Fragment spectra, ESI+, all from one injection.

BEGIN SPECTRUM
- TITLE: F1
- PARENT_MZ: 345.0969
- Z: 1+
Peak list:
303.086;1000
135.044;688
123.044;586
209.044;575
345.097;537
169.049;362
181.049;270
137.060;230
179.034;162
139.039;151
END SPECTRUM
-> Ion formula C18H17O7+; adduct and structure open. RT 3.0 min.
Assigned peaks: 123.044 C7H7O2+; 135.044 C8H7O2+; 137.060 C8H9O2+; 139.039 C7H7O3+; 169.049 C8H9O4+; 179.034 C9H7O4+; 181.049 C9H9O4+; 209.044 C10H9O5+; 303.086 C16H15O6+ (C2H2O lost); 345.097 precursor

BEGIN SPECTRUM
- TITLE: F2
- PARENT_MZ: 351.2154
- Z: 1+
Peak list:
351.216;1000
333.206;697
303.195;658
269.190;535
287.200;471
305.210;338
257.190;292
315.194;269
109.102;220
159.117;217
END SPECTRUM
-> Ion C20H31O5+, likely [M+H]+ of C20H30O5; structure open. RT 4.1 min.
Structure candidates for C20H30O5 [M+H]+, most likely first: CC1C2=CC(=O)OC2(O)CC2C1C(O)CC1C(C)(CO)CCCC21C: 0.07; CC1(O)CC23CC(=O)C4C(CO)(C(=O)O)CCCC4(C)C2CCC1C3: 0.03; none of these: 0.90
Assigned peaks: 109.102 C8H13+; 159.117 C12H15+; 257.190 C18H25O+ (C2H6O4 lost); 269.190 C19H25O+ (CH6O4 lost); 287.200 C19H27O2+ (CH2O2 + H2O lost); 303.195 C19H27O3+ (CH4O2 lost); 333.206 C20H29O4+ (H2O lost); 351.216 precursor

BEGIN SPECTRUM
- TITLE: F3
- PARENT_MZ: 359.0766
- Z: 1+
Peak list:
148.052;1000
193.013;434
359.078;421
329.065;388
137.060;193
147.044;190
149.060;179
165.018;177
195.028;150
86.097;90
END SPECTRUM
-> Ion C18H15O8+, likely [M+H]+ of C18H14O8; structure open. Likely class: Coumarinolignans. RT 2.9 min.
Structure candidates for C18H14O8 [M+H]+, most likely first: O=c1ccc2cc3c(c(O)c2o1)OC(CO)C(c1ccc(O)c(O)c1)O3 (in silico): 0.06; O=c1ccc2cc(O)c3c(c2o1)OC(CO)C(c1ccc(O)c(O)c1)O3 (in silico): 0.06; none of these: 0.88
Assigned peaks: 137.060 C8H9O2+; 147.044 C9H7O2+; 148.052 C9H8O2+•; 149.060 C9H9O2+; 165.018 C8H5O4+; 193.013 C9H5O5+; 195.028 C9H7O5+; 329.065 C17H13O7+ (CH2O lost); 359.078 precursor

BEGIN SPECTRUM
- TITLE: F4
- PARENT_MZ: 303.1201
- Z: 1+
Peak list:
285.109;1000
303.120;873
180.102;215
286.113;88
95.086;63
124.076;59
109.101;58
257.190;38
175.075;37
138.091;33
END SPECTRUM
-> Ion C15H20NaO5+, likely [M+Na]+ of C15H20O5; structure open. RT 3.4 min.
Assigned peaks: 95.086 C7H11+; 109.101 C8H13+; 285.109 C15H18NaO4+ (H2O lost); 303.120 precursor

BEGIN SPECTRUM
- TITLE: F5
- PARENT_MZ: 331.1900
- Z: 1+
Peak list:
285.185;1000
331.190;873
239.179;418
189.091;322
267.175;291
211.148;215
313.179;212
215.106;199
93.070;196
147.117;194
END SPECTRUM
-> Level 3: related to the [M+H]+ ion of Gibberellin A12, C=C1CC23CC1CCC2C1(C)CCCC(C)(C(=O)O)C1C3C(=O)O, with -H2 (-2.0157 Da). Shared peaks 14, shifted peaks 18. Formula C20H26O4, [M+H]+. The formula is firmer than the structure. RT 4.2 min.
Assigned peaks: 93.070 C7H9+; 147.117 C11H15+; 189.091 C12H13O2+; 211.148 C16H19+; 215.106 C14H15O2+; 239.179 C18H23+ (C2H4O4 lost); 267.175 C19H23O+ (CH2O2 + H2O lost); 285.185 C19H25O2+ (CH2O2 lost); 331.190 precursor

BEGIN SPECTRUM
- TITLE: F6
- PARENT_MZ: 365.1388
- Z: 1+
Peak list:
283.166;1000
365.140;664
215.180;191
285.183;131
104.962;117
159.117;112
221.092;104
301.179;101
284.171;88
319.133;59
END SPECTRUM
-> Ion C17H26NaO5S+, likely [M+Na]+ of C17H26O5S; structure open. RT 3.6 min.
Assigned peaks: 104.962 H2NaO3S+; 159.117 C12H15+; 215.180 C16H23+; 283.166 C17H24NaO2+ (H2O3S lost); 285.183 C17H26NaO2+ (SO3 lost); 365.140 precursor

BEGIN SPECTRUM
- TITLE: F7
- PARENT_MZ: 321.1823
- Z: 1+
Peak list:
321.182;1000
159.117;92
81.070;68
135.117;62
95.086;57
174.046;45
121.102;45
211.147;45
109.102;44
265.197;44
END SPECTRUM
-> Ion formula C20H26NaO2+; adduct and structure open. This ion alone may not settle the call. RT 5.9 min.
Assigned peaks: 81.070 C6H9+; 95.086 C7H11+; 109.102 C8H13+; 121.102 C9H13+; 135.117 C10H15+; 159.117 C12H15+; 321.182 precursor

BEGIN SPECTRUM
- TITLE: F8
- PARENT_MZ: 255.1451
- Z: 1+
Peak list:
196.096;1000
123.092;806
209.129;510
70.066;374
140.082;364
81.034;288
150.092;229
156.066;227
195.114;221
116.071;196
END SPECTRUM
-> Ion C11H19N4O3+, likely [M+H]+ of C11H18N4O3; structure open. RT 0.5 min.
Assigned peaks: 70.066 C4H8N+; 81.034 C5H5O+; 116.071 C5H10NO2+; 123.092 C7H11N2+; 140.082 C6H10N3O+; 150.092 C9H12NO+; 156.066 C7H10NO3+ (C4H9N3 lost); 195.114 C10H15N2O2+ (CH4N2O lost); 196.096 C8H12N4O2+•

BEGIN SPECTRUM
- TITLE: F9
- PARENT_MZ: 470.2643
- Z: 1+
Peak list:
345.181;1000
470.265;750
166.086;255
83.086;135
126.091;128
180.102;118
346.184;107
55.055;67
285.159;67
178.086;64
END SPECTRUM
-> Ion formula C26H36N3O5+; adduct and structure open. Possibly formed in the source. RT 3.6 min.
Assigned peaks: 55.055 C4H7+; 83.086 C6H11+; 126.091 C7H12NO+; 166.086 C9H12NO2+; 178.086 C10H12NO2+; 180.102 C10H14NO2+; 285.159 C17H21N2O2+; 345.181 C19H25N2O4+; 470.265 precursor

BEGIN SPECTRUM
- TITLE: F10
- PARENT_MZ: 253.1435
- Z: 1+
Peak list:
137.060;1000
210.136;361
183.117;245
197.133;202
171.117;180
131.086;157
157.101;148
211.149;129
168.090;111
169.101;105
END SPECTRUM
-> Ion C14H21O4+, likely [M+H]+ of C14H20O4; structure open. RT 4.1 min.
Structure candidates for C14H20O4 [M+H]+, most likely first: 7-(3-hydroxy-5-methoxyphenyl)heptanoic acid, COc1cc(O)cc(CCCCCCC(=O)O)c1: 0.07; COc1cc(CCCCCCC(=O)O)ccc1O (in silico): 0.06; none of these: 0.87
Assigned peaks: 131.086 C10H11+; 137.060 C8H9O2+; 157.101 C12H13+ (C2H8O4 lost); 169.101 C13H13+ (CH8O4 lost); 171.117 C13H15+ (CH6O4 lost)

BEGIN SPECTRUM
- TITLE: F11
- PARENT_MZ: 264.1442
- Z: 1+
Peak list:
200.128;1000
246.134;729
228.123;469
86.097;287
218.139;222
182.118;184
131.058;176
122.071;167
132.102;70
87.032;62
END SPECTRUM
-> Level 3: related to the [M+H]+ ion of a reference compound, CC(C)(C)C(N)C(=O)OCC(=O)C(O)C(O)C(O)CO, with -CH2O (-30.0106 Da). 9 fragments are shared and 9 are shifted. That gives C11H21NO6 ([M+H]+). The link is tentative. RT 0.4 min.
Assigned peaks: 86.097 C5H12N+; 132.102 C6H14NO2+; 182.118 C10H16NO2+ (CH6O4 lost); 200.128 C10H18NO3+ (CH2O2 + H2O lost); 218.139 C10H20NO4+ (CH2O2 lost); 228.123 C11H18NO4+ (2 H2O lost); 246.134 C11H20NO5+ (H2O lost)

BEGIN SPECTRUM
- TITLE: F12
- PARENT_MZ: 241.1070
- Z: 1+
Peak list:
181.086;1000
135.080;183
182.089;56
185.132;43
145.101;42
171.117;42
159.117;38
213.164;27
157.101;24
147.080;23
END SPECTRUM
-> Ion C12H17O5+, likely [M+H]+ of C12H16O5; structure open. RT 3.8 min.
Assigned peaks: 135.080 C9H11O+; 145.101 C11H13+ (CH4O5 lost); 181.086 C10H13O3+ (C2H4O2 lost)

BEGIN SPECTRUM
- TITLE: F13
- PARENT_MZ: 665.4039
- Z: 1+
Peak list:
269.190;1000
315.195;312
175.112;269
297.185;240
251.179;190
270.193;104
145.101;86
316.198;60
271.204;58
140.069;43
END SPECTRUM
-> Ion formula C40H57O8+; adduct and structure open. RT 4.0 min.
Assigned peaks: 145.101 C11H13+; 175.112 C12H15O+; 251.179 C19H23+; 269.190 C19H25O+; 297.185 C20H25O2+; 315.195 C20H27O3+

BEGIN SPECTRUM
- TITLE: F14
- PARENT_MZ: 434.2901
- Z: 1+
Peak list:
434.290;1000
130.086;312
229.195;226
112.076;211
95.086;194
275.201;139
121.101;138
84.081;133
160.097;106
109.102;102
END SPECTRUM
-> Ion formula C25H40NO5+; adduct and structure open. RT 4.3 min.
Assigned peaks: 84.081 C5H10N+; 95.086 C7H11+; 109.102 C8H13+; 112.076 C6H10NO+; 121.101 C9H13+; 130.086 C6H12NO2+; 160.097 C7H14NO3+; 229.195 C17H25+; 275.201 C18H27O2+; 434.290 precursor

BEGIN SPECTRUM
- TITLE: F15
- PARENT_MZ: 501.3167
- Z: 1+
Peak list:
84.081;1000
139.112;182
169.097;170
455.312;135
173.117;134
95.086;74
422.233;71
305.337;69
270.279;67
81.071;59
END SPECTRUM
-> C25H45N2O8+ fits the precursor and fragments; [M+H]+ of C25H44N2O8. Structure not assigned. RT 4.2 min.
Assigned peaks: 81.071 C6H9+; 84.081 C5H10N+; 95.086 C7H11+; 139.112 C9H15O+; 169.097 C8H13N2O2+; 173.117 C9H17O3+; 270.279 C17H36NO+; 455.312 C24H43N2O6+ (CH2O2 lost)

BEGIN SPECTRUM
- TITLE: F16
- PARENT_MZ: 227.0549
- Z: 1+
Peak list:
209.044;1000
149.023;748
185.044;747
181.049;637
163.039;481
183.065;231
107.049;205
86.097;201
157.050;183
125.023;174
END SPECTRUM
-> Precursor ion composition C10H11O6+; no structure assigned. RT 3.1 min.
Assigned peaks: 107.049 C7H7O+; 125.023 C6H5O3+; 149.023 C8H5O3+ (C2H6O3 lost); 157.050 C7H9O4+ (C3H2O2 lost); 163.039 C9H7O3+ (CH2O2 + H2O lost); 181.049 C9H9O4+ (CH2O2 lost); 183.065 C9H11O4+ (CO2 lost); 185.044 C8H9O5+ (C2H2O lost); 209.044 C10H9O5+ (H2O lost)

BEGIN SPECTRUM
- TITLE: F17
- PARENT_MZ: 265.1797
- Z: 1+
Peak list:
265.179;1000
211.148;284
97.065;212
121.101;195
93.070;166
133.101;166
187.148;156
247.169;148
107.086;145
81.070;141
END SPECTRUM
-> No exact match. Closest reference: FA 18:2;O3 ([M+H-2H2O]+ 293.2111), shifted by -28.0313 (-C2H4). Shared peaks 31, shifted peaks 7. Ion formula C16H25O3+. The scaffold is a hypothesis. RT 5.4 min.
Assigned peaks: 81.070 C6H9+; 93.070 C7H9+; 97.065 C6H9O+; 107.086 C8H11+; 121.101 C9H13+; 133.101 C10H13+; 211.148 C16H19+ (3 H2O lost); 247.169 C16H23O2+ (H2O lost); 265.179 precursor

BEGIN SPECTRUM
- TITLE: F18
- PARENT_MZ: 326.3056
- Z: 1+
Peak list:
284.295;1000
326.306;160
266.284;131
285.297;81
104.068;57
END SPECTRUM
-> Ion formula C20H40NO2+; adduct and structure open. RT 8.1 min.
Assigned peaks: 266.284 C18H36N+ (C2H4O2 lost); 284.295 C18H38NO+ (C2H2O lost); 326.306 precursor

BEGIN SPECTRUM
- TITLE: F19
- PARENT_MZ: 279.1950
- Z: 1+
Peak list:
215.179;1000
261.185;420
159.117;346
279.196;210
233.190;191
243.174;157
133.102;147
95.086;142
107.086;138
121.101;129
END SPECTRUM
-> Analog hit: 12,15-dihydroxy-7-methyl-8-oxabicyclo[11.3.0]hexadeca-2,10-dien-9-one | CC1CCCC=CC2CC(O)CC2C(O)C=CC(=O)O1 | [M+H-H2O]+ | delta +16.0313 | +CH4. (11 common, 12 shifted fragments) That gives C17H27O3+. The scaffold is a hypothesis. RT 3.9 min.
Assigned peaks: 95.086 C7H11+; 107.086 C8H11+; 121.101 C9H13+; 133.102 C10H13+; 159.117 C12H15+; 215.179 C16H23+ (CH2O2 + H2O lost); 233.190 C16H25O+ (CH2O2 lost); 243.174 C17H23O+ (2 H2O lost); 261.185 C17H25O2+ (H2O lost); 279.196 precursor

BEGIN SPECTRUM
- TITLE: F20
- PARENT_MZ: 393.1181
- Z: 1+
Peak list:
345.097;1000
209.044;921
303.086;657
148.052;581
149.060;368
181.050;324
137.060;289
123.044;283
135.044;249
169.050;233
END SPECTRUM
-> Ion formula probably C19H21O9+. RT 3.1 min.
Assigned peaks: 123.044 C7H7O2+; 135.044 C8H7O2+; 137.060 C8H9O2+; 148.052 C9H8O2+•; 149.060 C9H9O2+; 169.050 C8H9O4+; 181.050 C9H9O4+; 209.044 C10H9O5+; 303.086 C16H15O6+ (C3H6O3 lost); 345.097 C18H17O7+ (CH4O2 lost)

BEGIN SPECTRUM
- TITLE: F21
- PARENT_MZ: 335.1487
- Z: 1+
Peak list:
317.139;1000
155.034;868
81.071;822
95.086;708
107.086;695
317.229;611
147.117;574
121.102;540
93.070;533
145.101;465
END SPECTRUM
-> Ion formula C18H23O6+; adduct and structure open. RT 4.3 min.
Assigned peaks: 81.071 C6H9+; 93.070 C7H9+; 95.086 C7H11+; 107.086 C8H11+; 121.102 C9H13+; 145.101 C11H13+; 147.117 C11H15+; 155.034 C7H7O4+; 317.139 C18H21O5+ (H2O lost)

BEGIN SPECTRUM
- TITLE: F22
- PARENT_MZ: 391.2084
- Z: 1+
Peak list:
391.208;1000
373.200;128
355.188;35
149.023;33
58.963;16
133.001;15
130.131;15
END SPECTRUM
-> Ion C20H32NaO6+, likely [M+Na]+ of C20H32O6; structure open. RT 3.7 min.
Assigned peaks: 149.023 C8H5O3+; 373.200 C20H30NaO5+ (H2O lost); 391.208 precursor

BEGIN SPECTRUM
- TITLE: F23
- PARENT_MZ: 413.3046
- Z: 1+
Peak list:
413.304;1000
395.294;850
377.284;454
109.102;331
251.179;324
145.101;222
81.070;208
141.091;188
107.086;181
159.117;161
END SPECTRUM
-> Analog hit: Anhydroscymnol | CC(CCC1OCC1CO)C1CCC2C3C(O)CC4CC(O)CCC4(C)C3CC(O)C12C | [M+H-2H2O]+ | delta -2.0157 | -H2. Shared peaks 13, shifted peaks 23. Ion formula C27H41O3+. The link is tentative. RT 3.4 min.
Assigned peaks: 107.086 C8H11+; 109.102 C8H13+; 141.091 C8H13O2+; 145.101 C11H13+; 159.117 C12H15+; 251.179 C19H23+; 377.284 C27H37O+ (2 H2O lost); 395.294 C27H39O2+ (H2O lost); 413.304 precursor

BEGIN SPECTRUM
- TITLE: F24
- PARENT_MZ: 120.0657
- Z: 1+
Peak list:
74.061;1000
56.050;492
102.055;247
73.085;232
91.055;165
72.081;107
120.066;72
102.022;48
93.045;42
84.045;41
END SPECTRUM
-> Ion C4H10NO3+, likely [M+H]+ of C4H9NO3; structure open. RT 0.3 min.
Structure candidates for C4H9NO3 [M+H]+, most likely first: threonine, CC(O)C(N)C(=O)O: 0.15; none of these: 0.85
Assigned peaks: 56.050 C3H6N+ (CH2O2 + H2O lost); 74.061 C3H8NO+ (CH2O2 lost); 84.045 C4H6NO+ (2 H2O lost); 102.055 C4H8NO2+ (H2O lost); 120.066 precursor

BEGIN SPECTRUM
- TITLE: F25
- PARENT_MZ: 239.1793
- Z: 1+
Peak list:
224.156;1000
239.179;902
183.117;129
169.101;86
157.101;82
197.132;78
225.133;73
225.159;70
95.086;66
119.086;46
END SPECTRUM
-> Ion formula probably C18H23+. RT 5.2 min.
Assigned peaks: 95.086 C7H11+; 119.086 C9H11+; 157.101 C12H13+ (C6H10 lost); 169.101 C13H13+ (C5H10 lost); 183.117 C14H15+ (C4H8 lost); 197.132 C15H17+ (C3H6 lost); 224.156 C17H20+•; 239.179 precursor

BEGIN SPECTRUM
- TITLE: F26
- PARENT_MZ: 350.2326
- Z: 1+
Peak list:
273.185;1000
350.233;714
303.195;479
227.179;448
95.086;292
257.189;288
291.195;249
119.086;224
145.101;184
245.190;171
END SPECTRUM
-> Ion formula C20H32NO4+; adduct and structure open. RT 2.5 min.
Assigned peaks: 95.086 C7H11+; 119.086 C9H11+; 145.101 C11H13+; 227.179 C17H23+; 245.190 C17H25O+; 273.185 C18H25O2+ (C2H7NO2 lost); 291.195 C18H27O3+ (C2H5NO lost); 303.195 C19H27O3+ (CH5NO lost); 350.233 precursor

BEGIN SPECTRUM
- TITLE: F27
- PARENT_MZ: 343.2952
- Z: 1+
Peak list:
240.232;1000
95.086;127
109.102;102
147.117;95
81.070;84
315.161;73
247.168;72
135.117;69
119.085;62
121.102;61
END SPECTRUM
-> Ion formula C19H39N2O3+; adduct and structure open. RT 4.9 min.
Assigned peaks: 81.070 C6H9+; 95.086 C7H11+; 109.102 C8H13+; 119.085 C9H11+; 121.102 C9H13+; 135.117 C10H15+; 147.117 C11H15+; 240.232 C15H30NO+

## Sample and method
Sample origin: Rattus norvegicus
Mass spectrometer: Q Exactive
Latitude and longitude as deposited: 42.06 N, 87.67 W
Material: feces
Strain: Sprague Dawley
Treatment: control diet
Extract: methanol-water methanol-water (1:1)
Time: time point 2
Method: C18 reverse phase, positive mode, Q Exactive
Study: ONR Primary - Stool and Plasma
